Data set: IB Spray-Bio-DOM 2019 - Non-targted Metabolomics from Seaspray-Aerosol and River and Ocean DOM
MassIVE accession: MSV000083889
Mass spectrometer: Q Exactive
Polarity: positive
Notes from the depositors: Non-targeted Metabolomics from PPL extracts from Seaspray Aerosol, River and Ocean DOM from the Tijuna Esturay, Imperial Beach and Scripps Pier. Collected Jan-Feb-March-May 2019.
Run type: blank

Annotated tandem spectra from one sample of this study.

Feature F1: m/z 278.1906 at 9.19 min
84.0809 72 C5H10N+
91.0543 302 C7H7+ benzyl/tropylium
105.0700 247 C8H9+
117.0699 227 C9H9+
129.0698 27 C10H9+
155.0856 75 C12H11+
178.0778 32
179.0855 34 C14H11+ (loss of C6H13N)
191.0856 135 C15H11+ (loss of C5H13N)
204.0932 18
205.1014 68 C16H13+ (loss of C4H11N)
218.1093 64 C17H14+•
233.1328 415 C18H17+ (loss of C2H7N)
278.1906 999 C20H24N+ precursor
ID: Amitriptyline, C20H23N, [M+H]+, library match (level 2). SMILES CN(C)CCC=C1c2ccccc2CCc2ccccc21 No standard was run, so an isomer is possible.

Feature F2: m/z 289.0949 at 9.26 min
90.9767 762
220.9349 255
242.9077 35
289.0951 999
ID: Not annotated.

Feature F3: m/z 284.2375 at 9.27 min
95.0856 37 C7H11+
109.1013 55 C8H13+
117.0699 277 C9H9+
129.0699 52 C10H9+
131.0855 28 C10H11+
141.0700 26 C11H9+
143.0856 241 C11H11+
157.1013 81 C12H13+
171.1169 66 C13H15+
183.1170 30 C14H15+
185.1324 31 C14H17+ (loss of C6H13N)
197.1324 68 C15H17+ (loss of C5H13N)
267.1130 147
284.2375 999 C20H30N+ precursor
ID: Composition C20H30N+; not identified further.

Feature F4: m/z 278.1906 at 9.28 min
84.0810 70 C5H10N+
91.0543 291 C7H7+ benzyl/tropylium
105.0700 249 C8H9+
117.0699 221 C9H9+
129.0701 19 C10H9+
155.0856 71 C12H11+
178.0775 26
179.0857 33 C14H11+ (loss of C6H13N)
191.0856 130 C15H11+ (loss of C5H13N)
204.0935 18
205.1014 61 C16H13+ (loss of C4H11N)
218.1092 68 C17H14+•
233.1327 419 C18H17+ (loss of C2H7N)
278.1906 999 C20H24N+ precursor
ID: Level 2: Amitriptyline | C20H23N | [M+H]+ | CN(C)CCC=C1c2ccccc2CCc2ccccc21 Isomers are not excluded.

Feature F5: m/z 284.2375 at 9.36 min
95.0855 27 C7H11+
109.1014 46 C8H13+
117.0700 243 C9H9+
123.1170 21 C9H15+
129.0699 46 C10H9+
131.0855 24 C10H11+
141.0701 28 C11H9+
143.0857 208 C11H11+
157.1014 83 C12H13+
171.1170 63 C13H15+
183.1171 21 C14H15+
185.1325 26 C14H17+ (loss of C6H13N)
197.1328 72 C15H17+ (loss of C5H13N)
284.2376 999 C20H30N+ precursor
ID: Composition C20H30N+; not identified further.

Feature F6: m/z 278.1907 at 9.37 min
84.0810 63 C5H10N+
91.0544 277 C7H7+ benzyl/tropylium
105.0701 240 C8H9+
117.0700 220 C9H9+
129.0700 24 C10H9+
155.0858 72 C12H11+
178.0780 25
179.0860 31 C14H11+ (loss of C6H13N)
191.0857 134 C15H11+ (loss of C5H13N)
204.0937 20
205.1013 57 C16H13+ (loss of C4H11N)
218.1094 69 C17H14+•
233.1329 390 C18H17+ (loss of C2H7N)
278.1908 999 C20H24N+ precursor
ID: Neutral formula C20H23N ([M+H]+); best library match Amitriptyline, SMILES CN(C)CCC=C1c2ccccc2CCc2ccccc21. Regioisomers cannot be ruled out by MS2.

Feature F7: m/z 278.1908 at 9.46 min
84.0810 68 C5H10N+
91.0544 300 C7H7+ benzyl/tropylium
105.0701 239 C8H9+
117.0700 235 C9H9+
129.0701 25 C10H9+
155.0857 74 C12H11+
178.0780 27
179.0858 33 C14H11+ (loss of C6H13N)
191.0858 132 C15H11+ (loss of C5H13N)
204.0936 17
205.1016 67 C16H13+ (loss of C4H11N)
218.1094 63 C17H14+•
233.1329 408 C18H17+ (loss of C2H7N)
278.1908 999 C20H24N+ precursor
ID: Amitriptyline, C20H23N, [M+H]+, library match (level 2). SMILES c12ccccc1CCc1ccccc1C2=CCCN(C)C

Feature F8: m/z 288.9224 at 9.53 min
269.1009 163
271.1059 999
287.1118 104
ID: No confident match or formula.

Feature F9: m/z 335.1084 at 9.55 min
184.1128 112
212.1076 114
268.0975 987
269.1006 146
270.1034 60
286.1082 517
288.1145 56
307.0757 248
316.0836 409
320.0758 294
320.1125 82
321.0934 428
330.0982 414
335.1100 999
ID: Unknown.

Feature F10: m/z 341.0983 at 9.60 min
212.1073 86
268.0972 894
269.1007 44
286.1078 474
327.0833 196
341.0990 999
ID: No annotation.

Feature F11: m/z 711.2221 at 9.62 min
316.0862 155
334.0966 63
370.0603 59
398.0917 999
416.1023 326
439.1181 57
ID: Unknown.

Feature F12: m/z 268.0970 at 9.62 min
184.1123 47 C13H14N+ (loss of C3O3)
212.1074 128 C14H14NO+ (loss of C2O2)
240.1022 13 C15H14NO2+ (loss of CO)
268.0973 999 C16H14NO3+ precursor
ID: Composition C16H14NO3+; not identified further.
Ranked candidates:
- Coumarin 343, O=C(O)c1cc2cc3c4c(c2oc1=O)CCCN4CCC3 as [M+H-H2O]+: 30%
- Cc1cc(=O)oc2c1c(=O)n1c3c(cccc23)CCC1 as [M+H]+: 4%
- none of these: 66%
